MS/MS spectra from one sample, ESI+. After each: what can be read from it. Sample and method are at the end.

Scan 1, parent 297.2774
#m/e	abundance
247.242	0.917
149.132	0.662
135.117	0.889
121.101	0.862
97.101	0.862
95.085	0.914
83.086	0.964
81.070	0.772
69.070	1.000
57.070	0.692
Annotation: Composition C19H37O2+; not identified further. Likely class: Fatty Acyls. Estimated probability 1.00. RT = 344 s.
Assigned peaks: m/z 57.070 C4H9+; m/z 69.070 C5H9+; m/z 81.070 C6H9+; m/z 83.086 C6H11+; m/z 95.085 C7H11+; m/z 97.101 C7H13+; m/z 121.101 C9H13+; m/z 135.117 C10H15+; m/z 149.132 C11H17+; m/z 247.242 C18H31+ loss of CH6O2

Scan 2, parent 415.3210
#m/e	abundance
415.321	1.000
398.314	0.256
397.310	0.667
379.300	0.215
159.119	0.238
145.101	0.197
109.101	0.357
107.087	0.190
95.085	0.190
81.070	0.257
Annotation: Level 3: related to the [M+H-H2O]+ ion of cholestan-6-oxo-3,5-diol (LMST01010126), CC(C)CCCC(C)C1CCC2C3CC(=O)C4(O)CC(O)CCC4(C)C3CCC12C, with +O -H2 (+13.9793 Da). (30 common, 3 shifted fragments) Ion formula C27H43O3+. The link is tentative. RT = 230 s.
Assigned peaks: m/z 81.070 C6H9+; m/z 95.085 C7H11+; m/z 109.101 C8H13+; m/z 145.101 C11H13+; m/z 379.300 C27H39O+ loss of 2 H2O; m/z 397.310 C27H41O2+ loss of H2O; m/z 415.321 precursor

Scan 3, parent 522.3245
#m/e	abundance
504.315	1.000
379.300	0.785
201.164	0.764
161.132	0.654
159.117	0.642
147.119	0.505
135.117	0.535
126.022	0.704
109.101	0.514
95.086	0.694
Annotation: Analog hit: Taurochenodeoxycholic acid | CC(CCC(=O)NCCS(=O)(=O)O)C1CCC2C3C(O)CC4CC(O)CCC4(C)C3CCC12C | [M+H-2H2O]+ | delta +58.0419 | +C3H6O. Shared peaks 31, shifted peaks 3. Ion formula C29H48NO5S+. The scaffold is a hypothesis. RT = 280 s.
Assigned peaks: m/z 95.086 C7H11+; m/z 109.101 C8H13+; m/z 126.022 C2H8NO3S+; m/z 135.117 C10H15+; m/z 159.117 C12H15+; m/z 161.132 C12H17+; m/z 201.164 C15H21+; m/z 379.300 C27H39O+

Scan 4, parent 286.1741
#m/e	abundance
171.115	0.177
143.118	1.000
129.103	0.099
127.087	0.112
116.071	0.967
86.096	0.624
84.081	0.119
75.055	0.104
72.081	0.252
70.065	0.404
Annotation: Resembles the [M+H]+ spectrum of Leucylproline (CC(C)CC(N)C(=O)N1CCCC1C(=O)O, m/z 229.1547); the precursor differs by +C2H3NO. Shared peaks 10, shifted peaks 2. So [M+H]+ of C13H23N3O4. Treat the relationship as a lead only. RT = 97 s.
Assigned peaks: m/z 70.065 C4H8N+; m/z 72.081 C4H10N+; m/z 84.081 C5H10N+; m/z 86.096 C5H12N+; m/z 116.071 C5H10NO2+; m/z 127.087 C6H11N2O+; m/z 129.103 C6H13N2O+; m/z 143.118 C7H15N2O+

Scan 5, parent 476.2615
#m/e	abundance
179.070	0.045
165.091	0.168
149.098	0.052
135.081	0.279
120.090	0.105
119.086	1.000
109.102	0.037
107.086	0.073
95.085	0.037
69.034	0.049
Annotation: Formula only (level 4): C26H34O7, [M+NH4]+. RT = 294 s.
Assigned peaks: m/z 69.034 C4H5O+; m/z 107.086 C8H11+; m/z 119.086 C9H11+; m/z 135.081 C9H11O+; m/z 165.091 C10H13O2+; m/z 179.070 C10H11O3+

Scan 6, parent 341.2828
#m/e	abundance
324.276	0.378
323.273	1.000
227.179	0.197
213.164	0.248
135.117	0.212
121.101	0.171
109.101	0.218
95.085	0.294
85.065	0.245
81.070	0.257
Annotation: Neutral formula C24H40O3 ([M+H-2H2O]+); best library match Lithocholic acid, SMILES C1CC2C3CCC4CC(O)CCC4(C)C3CCC2(C)C1C(C)CCC(=O)O. (Steroids and steroid derivatives). RT = 326 s.
Assigned peaks: m/z 81.070 C6H9+; m/z 85.065 C5H9O+; m/z 95.085 C7H11+; m/z 109.101 C8H13+; m/z 121.101 C9H13+; m/z 135.117 C10H15+; m/z 213.164 C16H21+; m/z 227.179 C17H23+; m/z 323.273 C24H35+ loss of H2O

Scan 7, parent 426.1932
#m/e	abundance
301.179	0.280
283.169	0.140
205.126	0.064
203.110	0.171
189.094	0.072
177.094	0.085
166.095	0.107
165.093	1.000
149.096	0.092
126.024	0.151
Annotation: Composition C21H32NO6S+; not identified further. Estimated probability 0.90. RT = 205 s.
Assigned peaks: m/z 149.096 C10H13O+; m/z 165.093 C7H17O2S+; m/z 177.094 C8H17O2S+; m/z 189.094 C9H17O2S+; m/z 203.110 C10H19O2S+; m/z 205.126 C10H21O2S+; m/z 283.169 C19H23O2+; m/z 301.179 C19H25O3+

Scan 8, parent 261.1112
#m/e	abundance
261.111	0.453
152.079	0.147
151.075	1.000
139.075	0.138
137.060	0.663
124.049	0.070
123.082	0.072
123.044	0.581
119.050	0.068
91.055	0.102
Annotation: Level 3: related to the [M+H]+ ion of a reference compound, COc1cc(O)cc(CCc2ccc(O)c(OC)c2)c1, with -CH2 (-14.0157 Da). (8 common, 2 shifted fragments) Ion C15H17O4+, neutral C15H16O4. The scaffold is a hypothesis. RT = 212 s.
Assigned peaks: m/z 91.055 C7H7+; m/z 119.050 C8H7O+; m/z 123.044 C7H7O2+; m/z 137.060 C8H9O2+; m/z 139.075 C8H11O2+; m/z 151.075 C9H11O2+; m/z 261.111 precursor

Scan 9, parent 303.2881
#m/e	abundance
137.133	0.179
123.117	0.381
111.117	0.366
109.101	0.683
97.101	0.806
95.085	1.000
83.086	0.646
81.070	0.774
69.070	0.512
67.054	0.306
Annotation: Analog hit: 9,10-Dihydroxystearic acid | CCCCCCCCC(O)C(O)CCCCCCCC(=O)O | [M+H-H2O]+ | delta +4.0313 | +H4. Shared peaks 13, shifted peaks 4. That gives C18H39O3+. Most simply four more hydrogens, position undetermined. Treat the relationship as a lead only. RT = 291 s.
Assigned peaks: m/z 67.054 C5H7+; m/z 69.070 C5H9+; m/z 81.070 C6H9+; m/z 83.086 C6H11+; m/z 95.085 C7H11+; m/z 97.101 C7H13+; m/z 109.101 C8H13+; m/z 111.117 C8H15+; m/z 123.117 C9H15+; m/z 137.133 C10H17+

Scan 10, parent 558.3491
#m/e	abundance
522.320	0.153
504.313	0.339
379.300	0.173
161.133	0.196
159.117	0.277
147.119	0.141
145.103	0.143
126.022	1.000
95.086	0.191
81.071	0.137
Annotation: Likely formula C29H51NO7S ([M+H]+, ion C29H52NO7S+). Likely class: Steroids and steroid derivatives. Estimated probability 0.96. RT = 236 s.
Assigned peaks: m/z 81.071 C6H9+; m/z 95.086 C7H11+; m/z 126.022 C2H8NO3S+; m/z 159.117 C12H15+; m/z 161.133 C12H17+; m/z 504.313 C29H46NO4S+ loss of 3 H2O

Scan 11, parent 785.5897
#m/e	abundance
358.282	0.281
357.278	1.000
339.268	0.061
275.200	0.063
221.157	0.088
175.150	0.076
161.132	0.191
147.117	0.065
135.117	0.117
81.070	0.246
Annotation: Level 2: ChenoDeoxyCholic acid | C24H40O4 | [2M+H]+ | C(=O)(O)CCC(C)C1CCC2C3C(O)CC4CC(O)CCC4(C)C3CCC12C The isomer Deoxycholic acid (CC(CCC(=O)O)C1CCC2C3CCC4CC(O)CCC4(C)C3CC(O)C12C) fits about as well. Belongs to Lipids and lipid-like molecules > Steroids and steroid derivatives. RT = 274 s.
Assigned peaks: m/z 81.070 C6H9+; m/z 135.117 C10H15+; m/z 147.117 C11H15+; m/z 161.132 C12H17+; m/z 275.200 C18H27O2+; m/z 339.268 C24H35O+; m/z 357.278 C24H37O2+

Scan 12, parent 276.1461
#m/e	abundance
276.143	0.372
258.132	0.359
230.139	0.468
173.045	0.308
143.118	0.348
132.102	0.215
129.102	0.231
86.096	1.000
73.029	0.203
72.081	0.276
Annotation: Composition C12H22NO6+; not identified further. Estimated probability 0.95. RT = 28 s.
Assigned peaks: m/z 72.081 C4H10N+; m/z 73.029 C3H5O2+; m/z 86.096 C5H12N+; m/z 132.102 C6H14NO2+; m/z 173.045 C7H9O5+; m/z 230.139 C11H20NO4+ loss of CH2O2; m/z 258.132 C12H20NO5+ loss of H2O; m/z 276.143 precursor

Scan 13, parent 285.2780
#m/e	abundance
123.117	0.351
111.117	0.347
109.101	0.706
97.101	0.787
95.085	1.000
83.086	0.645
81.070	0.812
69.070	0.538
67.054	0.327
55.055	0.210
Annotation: Composition C18H37O2+; not identified further. Likely class: Fatty Acyls. Estimated probability 1.00. RT = 292 s.
Assigned peaks: m/z 55.055 C4H7+; m/z 67.054 C5H7+; m/z 69.070 C5H9+; m/z 81.070 C6H9+; m/z 83.086 C6H11+; m/z 95.085 C7H11+; m/z 97.101 C7H13+; m/z 109.101 C8H13+; m/z 111.117 C8H15+; m/z 123.117 C9H15+

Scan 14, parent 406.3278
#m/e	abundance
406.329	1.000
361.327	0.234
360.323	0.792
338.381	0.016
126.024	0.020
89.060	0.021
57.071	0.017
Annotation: Likely formula C23H45NO3 ([M+Na]+, ion C23H45NNaO3+). Another ion of the same compound would help confirm this. Estimated probability 0.91. RT = 352 s.
Assigned peaks: m/z 360.323 C22H43NNaO+ loss of CH2O2; m/z 406.329 precursor

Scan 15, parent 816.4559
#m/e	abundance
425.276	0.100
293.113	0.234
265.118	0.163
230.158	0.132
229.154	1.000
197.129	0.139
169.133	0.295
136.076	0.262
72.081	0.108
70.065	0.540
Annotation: Likely formula C40H61N7O11 ([M+H]+, ion C40H62N7O11+). Likely class: Carboxylic acids and derivatives. Estimated probability 0.91. RT = 183 s.
Assigned peaks: m/z 70.065 C4H8N+; m/z 72.081 C4H10N+; m/z 136.076 C8H10NO+; m/z 169.133 C9H17N2O+; m/z 197.129 C10H17N2O2+; m/z 229.154 C11H21N2O3+; m/z 265.118 C13H17N2O4+

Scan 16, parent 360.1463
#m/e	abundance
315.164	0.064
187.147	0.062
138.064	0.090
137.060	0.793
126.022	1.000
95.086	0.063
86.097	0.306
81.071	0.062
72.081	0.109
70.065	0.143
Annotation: Likely formula C16H25NO6S ([M+H]+, ion C16H26NO6S+). Estimated probability 0.94. RT = 169 s.
Candidates for C16H25NO6S [M+H]+, with the chance of each: COc1cc(CCCCCCC(=O)NCCS(=O)(=O)O)ccc1O (in silico) (19%); something else (81%)
Assigned peaks: m/z 70.065 C4H8N+; m/z 72.081 C4H10N+; m/z 81.071 C6H9+; m/z 86.097 C5H12N+; m/z 95.086 C7H11+; m/z 126.022 C2H8NO3S+; m/z 137.060 C8H9O2+; m/z 187.147 C14H19+

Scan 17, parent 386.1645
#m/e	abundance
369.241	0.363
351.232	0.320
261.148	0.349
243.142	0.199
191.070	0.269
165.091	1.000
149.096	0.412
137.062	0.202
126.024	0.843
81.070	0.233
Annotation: Composition C18H28NO6S+; not identified further. Estimated probability 0.98. RT = 218 s.
Assigned peaks: m/z 81.070 C6H9+; m/z 149.096 C10H13O+; m/z 165.091 C10H13O2+; m/z 191.070 C11H11O3+; m/z 243.142 C13H23O2S+; m/z 261.148 C16H21O3+

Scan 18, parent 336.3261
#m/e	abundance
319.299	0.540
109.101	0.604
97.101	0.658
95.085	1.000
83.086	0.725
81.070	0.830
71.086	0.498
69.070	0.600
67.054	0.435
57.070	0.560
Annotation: Likely formula C22H41NO ([M+H]+, ion C22H42NO+). Estimated probability 0.91. RT = 337 s.
Assigned peaks: m/z 57.070 C4H9+; m/z 67.054 C5H7+; m/z 69.070 C5H9+; m/z 71.086 C5H11+; m/z 81.070 C6H9+; m/z 83.086 C6H11+; m/z 95.085 C7H11+; m/z 97.101 C7H13+; m/z 109.101 C8H13+; m/z 319.299 C22H39O+ loss of NH3

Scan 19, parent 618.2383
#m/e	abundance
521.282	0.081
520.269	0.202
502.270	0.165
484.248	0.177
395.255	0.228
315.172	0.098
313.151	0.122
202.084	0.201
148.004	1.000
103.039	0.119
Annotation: Likely formula C26H45NO10S2 ([M+Na]+, ion C26H45NNaO10S2+). Likely class: Steroids and steroid derivatives. Estimated probability 0.94. RT = 282 s.
Assigned peaks: m/z 103.039 C4H7O3+; m/z 202.084 C10H13NNaO2+; m/z 520.269 C26H43NNaO6S+ loss of H2O4S

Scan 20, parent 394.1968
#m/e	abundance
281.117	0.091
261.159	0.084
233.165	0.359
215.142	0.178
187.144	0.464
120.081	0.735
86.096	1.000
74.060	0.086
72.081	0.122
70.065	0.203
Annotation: Likely formula C19H27N3O6 ([M+H]+, ion C19H28N3O6+). Likely class: Carboxylic acids and derivatives. Estimated probability 0.95. RT = 112 s.
Candidates for C19H27N3O6 [M+H]+, with the chance of each: Ile-Phe-Asp, CCC(C)C(N)C(=O)NC(Cc1ccccc1)C(=O)NC(CC(=O)O)C(=O)O (51%); Leu-Phe-Asp, CC(C)CC(N)C(=O)NC(Cc1ccccc1)C(=O)NC(CC(=O)O)C(=O)O (9%); something else (40%)
Assigned peaks: m/z 70.065 C4H8N+; m/z 72.081 C4H10N+; m/z 74.060 C3H8NO+; m/z 86.096 C5H12N+; m/z 120.081 C8H10N+; m/z 187.144 C9H19N2O2+; m/z 215.142 C15H19O+; m/z 233.165 C14H21N2O+; m/z 261.159 C15H21N2O2+; m/z 281.117 C18H17O3+

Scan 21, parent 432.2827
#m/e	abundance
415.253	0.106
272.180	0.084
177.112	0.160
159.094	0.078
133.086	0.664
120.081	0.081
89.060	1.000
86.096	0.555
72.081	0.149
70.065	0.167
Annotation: Composition C18H42NO10+; not identified further. Likely class: Organooxygen compounds. Estimated probability 1.00. RT = 131 s.
Assigned peaks: m/z 89.060 C4H9O2+; m/z 133.086 C6H13O3+; m/z 177.112 C8H17O4+; m/z 415.253 C18H39O10+ loss of NH3

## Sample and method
Sample origin: Mus musculus
MS platform: Q-Exactive
Preparation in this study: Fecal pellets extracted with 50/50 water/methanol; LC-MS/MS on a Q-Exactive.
Run details: extract: 50/50 water/methanol; cage: 1; material: feces; setting: In chamber; time: collection 5; dose: 8 weeks; genotype: LDLR knockout; treatment: intermittent hypoxia (IHH); latitude and longitude as deposited: 32.84 N, 117.26 W; medium: high-fat diet
Dataset: Mouse Fecal Metabolites
Keywords: Mouse, Fecal, Feces
MassIVE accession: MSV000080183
